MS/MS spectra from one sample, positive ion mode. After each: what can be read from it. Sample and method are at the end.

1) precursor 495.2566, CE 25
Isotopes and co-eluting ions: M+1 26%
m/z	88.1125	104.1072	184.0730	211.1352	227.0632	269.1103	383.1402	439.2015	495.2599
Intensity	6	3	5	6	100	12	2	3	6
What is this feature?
No confident match or formula. Retention 106 s.

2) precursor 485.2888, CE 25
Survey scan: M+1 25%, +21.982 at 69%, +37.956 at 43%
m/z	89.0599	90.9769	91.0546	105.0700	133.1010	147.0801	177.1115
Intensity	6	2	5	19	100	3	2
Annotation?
Peaks explained: 133.1010 C10H13+, 105.0700 C8H9+, 91.0546 C7H7+. Level 3: C29H40O6 | [M+H]+ | CCCc1ccc(C2OC(C(O)CO)C3OC(c4ccc(CCC)cc4)OC(CCC)C3O2)cc1 or isomer. Retention 97 s.

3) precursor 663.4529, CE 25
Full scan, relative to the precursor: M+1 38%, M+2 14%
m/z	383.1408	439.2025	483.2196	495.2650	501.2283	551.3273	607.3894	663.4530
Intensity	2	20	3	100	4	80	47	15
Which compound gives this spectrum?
Main product ions: 551.3273 C34H48O4P+, 495.2650 C30H40O4P+, 439.2025 C26H32O4P+, 383.1408 C22H24O4P+. Level 2: Tris(2,4-di-tert-butylphenyl)phosphate | C42H63O4P | [M+H]+ | CC(C)(C)c1ccc(OP(=O)(Oc2ccc(C(C)(C)C)cc2C(C)(C)C)Oc2ccc(C(C)(C)C)cc2C(C)(C)C)c(C(C)(C)C)c1. Retention 102 s.

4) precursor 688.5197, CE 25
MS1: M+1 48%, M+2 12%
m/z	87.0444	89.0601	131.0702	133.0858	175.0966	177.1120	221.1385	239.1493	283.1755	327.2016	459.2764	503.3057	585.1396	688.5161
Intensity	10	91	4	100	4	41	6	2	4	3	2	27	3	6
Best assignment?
Fragment formulas: 503.3057 C22H47O12+, 177.1120 C8H17O4+, 133.0858 C6H13O3+, 89.0601 C4H9O2+. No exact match. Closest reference: Polidocanol, CCCCCCCCCCCCOCCOCCOCCOCCOCCOCCOCCOCCOCCO ([M+NH4]+ 600.4681), shifted by +88.0524 (+C4H8O2). (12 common, 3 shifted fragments) That gives C34H70O12 ([M+NH4]+). The scaffold is a hypothesis. Retention 98 s.

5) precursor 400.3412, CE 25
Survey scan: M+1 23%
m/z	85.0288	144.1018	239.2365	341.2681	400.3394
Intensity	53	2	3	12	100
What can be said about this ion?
Assigned ions: 341.2681 C20H37O4+, 239.2365 C16H31O+, 85.0288 C4H5O2+. CAR 16:0, C23H45NO4, [M+H]+; acylcarnitine by its class-specific fragments. Retention 106 s.

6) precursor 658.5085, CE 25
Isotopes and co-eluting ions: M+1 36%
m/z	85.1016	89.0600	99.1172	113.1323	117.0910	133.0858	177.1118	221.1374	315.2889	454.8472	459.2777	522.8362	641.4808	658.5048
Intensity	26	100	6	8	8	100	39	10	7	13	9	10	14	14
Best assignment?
Fragment formulas: 177.1118 C8H17O4+, 133.0858 C6H13O3+, 117.0910 C6H13O2+, 113.1323 C8H17+, 89.0600 C4H9O2+, 85.1016 C6H13+. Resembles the [M+NH4]+ spectrum of Polidocanol (CCCCCCCCCCCCOCCOCCOCCOCCOCCOCCOCCOCCOCCO, m/z 600.4681); the precursor differs by +C3H6O. 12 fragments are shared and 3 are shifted. Formula C33H68O11, [M+NH4]+. The formula is firmer than the structure. Retention 104 s.

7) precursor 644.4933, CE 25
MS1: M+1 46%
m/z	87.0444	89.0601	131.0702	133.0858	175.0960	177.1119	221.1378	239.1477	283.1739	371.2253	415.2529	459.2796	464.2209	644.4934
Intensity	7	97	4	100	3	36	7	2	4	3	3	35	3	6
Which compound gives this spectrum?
Main product ions: 177.1119 C8H17O4+, 133.0858 C6H13O3+, 89.0601 C4H9O2+. C32H70NO11+; most likely C32H66O11 as [M+NH4]+. No structure assigned. Class: Organooxygen compounds. Retention 100 s.
Chance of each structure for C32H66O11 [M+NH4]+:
  CCCCCCCCCCCCOCCOCCOCCOCCOCCOCCOCCOCCOCCOCCO 0.37
  CC(C)CC(C)CC(CC(C)C)OCCOCCOCCOCCOCCOCCOCCOCCOCCOCCO 0.06
  CCCCCCCCCCC(C)OCCOCCOCCOCCOCCOCCOCCOCCOCCOCCO (in silico) 0.04
  none of these 0.53

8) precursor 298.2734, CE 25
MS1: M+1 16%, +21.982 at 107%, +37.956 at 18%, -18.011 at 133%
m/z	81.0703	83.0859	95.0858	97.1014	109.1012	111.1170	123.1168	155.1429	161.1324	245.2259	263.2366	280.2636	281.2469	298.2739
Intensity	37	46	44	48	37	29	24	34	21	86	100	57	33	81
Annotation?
Peaks explained: 280.2636 C18H34NO+, 263.2366 C18H31O+, 245.2259 C18H29+. Composition C18H36NO2+; not identified further. Class: Fatty Acyls. Retention 99 s.

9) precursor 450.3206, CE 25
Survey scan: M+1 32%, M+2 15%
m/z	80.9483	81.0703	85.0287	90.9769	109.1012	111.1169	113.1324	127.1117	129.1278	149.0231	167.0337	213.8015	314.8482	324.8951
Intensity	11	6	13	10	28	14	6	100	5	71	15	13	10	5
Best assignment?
Peaks explained: 149.0231 C8H5O3+, 127.1117 C8H15O+. Best ion formula, uncertain: C26H44NO5+. Retention 104 s.

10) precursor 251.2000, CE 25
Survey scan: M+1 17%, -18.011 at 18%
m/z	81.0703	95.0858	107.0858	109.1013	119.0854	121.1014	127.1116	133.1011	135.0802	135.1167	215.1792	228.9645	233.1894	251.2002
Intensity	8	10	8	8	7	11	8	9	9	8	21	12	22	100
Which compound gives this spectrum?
Main product ions: 233.1894 C16H25O+, 215.1792 C16H23+, 121.1014 C9H13+, 95.0858 C7H11+. Composition C16H27O2+; not identified further. Retention 101 s.

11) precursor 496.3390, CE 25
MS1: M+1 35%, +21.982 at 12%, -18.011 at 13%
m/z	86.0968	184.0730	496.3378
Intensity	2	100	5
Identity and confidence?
Composition C24H51NO7P+; not identified further. Retention 102 s.

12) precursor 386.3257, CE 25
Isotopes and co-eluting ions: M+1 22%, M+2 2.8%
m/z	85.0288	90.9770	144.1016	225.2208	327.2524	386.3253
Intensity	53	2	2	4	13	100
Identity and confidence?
Fragments: 327.2524 C19H35O4+, 85.0288 C4H5O2+. Fragments are those of a acylcarnitine. Mass fits CAR 15:0, C22H43NO4, as [M+H]+. Retention 99 s.

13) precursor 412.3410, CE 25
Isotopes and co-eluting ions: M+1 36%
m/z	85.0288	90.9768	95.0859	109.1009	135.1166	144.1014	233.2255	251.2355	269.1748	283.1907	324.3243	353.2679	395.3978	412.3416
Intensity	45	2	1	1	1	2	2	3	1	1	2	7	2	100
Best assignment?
Assigned ions: 353.2679 C21H37O4+, 85.0288 C4H5O2+. acylcarnitine; CAR 17:1; C24H45NO4; [M+H]+. The chain is known only by its carbons and double bonds. Retention 105 s.

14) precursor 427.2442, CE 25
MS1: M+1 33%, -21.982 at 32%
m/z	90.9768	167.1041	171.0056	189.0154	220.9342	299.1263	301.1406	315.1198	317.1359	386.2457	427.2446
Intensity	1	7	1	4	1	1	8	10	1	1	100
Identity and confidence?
Assigned ions: 315.1198 C16H20NaO5+, 301.1406 C16H22NaO4+, 189.0154 C8H6NaO4+, 167.1041 C8H16NaO2+. C24H36NaO5+; most likely C24H36O5 as [M+Na]+. No structure assigned. Class: Benzene and substituted derivatives. Retention 105 s.
Chance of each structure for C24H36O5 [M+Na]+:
  CCCCC(CC)COC(=O)c1ccccc1C(=O)OCC(CC)CCC(C)=O (in silico) 0.08
  2-O-octanoyl 1-O-octyl benzene-1,2-dicarboxylate, CCCCCCCCOC(=O)c1ccccc1C(=O)OC(=O)CCCCCCC 0.05
  none of these 0.87

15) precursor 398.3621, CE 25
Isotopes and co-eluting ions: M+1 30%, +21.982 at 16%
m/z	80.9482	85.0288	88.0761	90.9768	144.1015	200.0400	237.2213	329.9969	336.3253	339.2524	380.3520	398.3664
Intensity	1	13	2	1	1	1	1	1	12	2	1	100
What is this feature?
No annotation. Retention 99 s.

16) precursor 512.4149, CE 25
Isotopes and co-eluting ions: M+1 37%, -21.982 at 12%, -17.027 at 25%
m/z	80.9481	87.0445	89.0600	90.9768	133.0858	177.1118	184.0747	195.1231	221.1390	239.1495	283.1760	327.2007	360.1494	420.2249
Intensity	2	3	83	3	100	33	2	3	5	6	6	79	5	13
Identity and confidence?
Peaks explained: 327.2007 C14H31O8+, 133.0858 C6H13O3+, 89.0600 C4H9O2+. C26H58NO8+; most likely C26H54O8 as [M+NH4]+. No structure assigned. Retention 106 s.
Chance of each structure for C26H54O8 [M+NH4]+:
  Dodecylheptaglycol, CCCCCCCCCCCCOCCOCCOCCOCCOCCOCCOCCO 0.30
  CCCCCCCCCCC(C)OCCOCCOCCOCCOCCOCCOCCO (in silico) 0.05
  none of these 0.65

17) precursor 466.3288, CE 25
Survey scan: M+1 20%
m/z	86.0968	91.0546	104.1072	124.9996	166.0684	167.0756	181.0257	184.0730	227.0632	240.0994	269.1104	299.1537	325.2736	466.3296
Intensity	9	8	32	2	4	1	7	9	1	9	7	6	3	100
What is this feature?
Fragments: 184.0730 C5H15NO4P+, 104.1072 C5H14NO+. C23H49NO6P+; most likely C23H48NO6P as [M+H]+. No structure assigned. Class: Glycerophospholipids. Retention 107 s.

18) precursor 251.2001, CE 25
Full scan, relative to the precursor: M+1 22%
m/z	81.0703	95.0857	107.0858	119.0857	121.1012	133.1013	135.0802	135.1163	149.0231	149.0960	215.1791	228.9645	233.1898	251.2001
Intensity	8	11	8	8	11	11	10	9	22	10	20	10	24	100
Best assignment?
Peaks explained: 233.1898 C16H25O+, 215.1791 C16H23+. Composition C16H27O2+; not identified further. Retention 107 s.

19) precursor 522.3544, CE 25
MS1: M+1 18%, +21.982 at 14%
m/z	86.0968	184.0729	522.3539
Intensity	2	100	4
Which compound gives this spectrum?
Composition C26H53NO7P+; not identified further. Class: Glycerophospholipids. Retention 107 s.

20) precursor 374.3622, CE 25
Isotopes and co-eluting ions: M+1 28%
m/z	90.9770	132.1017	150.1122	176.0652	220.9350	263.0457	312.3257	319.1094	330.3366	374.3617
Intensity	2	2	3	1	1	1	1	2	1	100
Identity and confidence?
Composition C22H48NO3+; not identified further. Retention 100 s.
Chance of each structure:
  hexadecyl-tris(2-hydroxyethyl)azanium, CCCCCCCCCCCCCCCC[N+](CCO)(CCO)CCO as [M]+ 0.25
  2-[hexadecyl-[2-(2-hydroxyethoxy)ethyl]amino]ethanol, CCCCCCCCCCCCCCCCN(CCO)CCOCCO as [M+H]+ 0.07
  none of these 0.68

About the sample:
Species: Homo sapiens
Mass spectrometer: ABI Sciex 6600 TripleTOF
Study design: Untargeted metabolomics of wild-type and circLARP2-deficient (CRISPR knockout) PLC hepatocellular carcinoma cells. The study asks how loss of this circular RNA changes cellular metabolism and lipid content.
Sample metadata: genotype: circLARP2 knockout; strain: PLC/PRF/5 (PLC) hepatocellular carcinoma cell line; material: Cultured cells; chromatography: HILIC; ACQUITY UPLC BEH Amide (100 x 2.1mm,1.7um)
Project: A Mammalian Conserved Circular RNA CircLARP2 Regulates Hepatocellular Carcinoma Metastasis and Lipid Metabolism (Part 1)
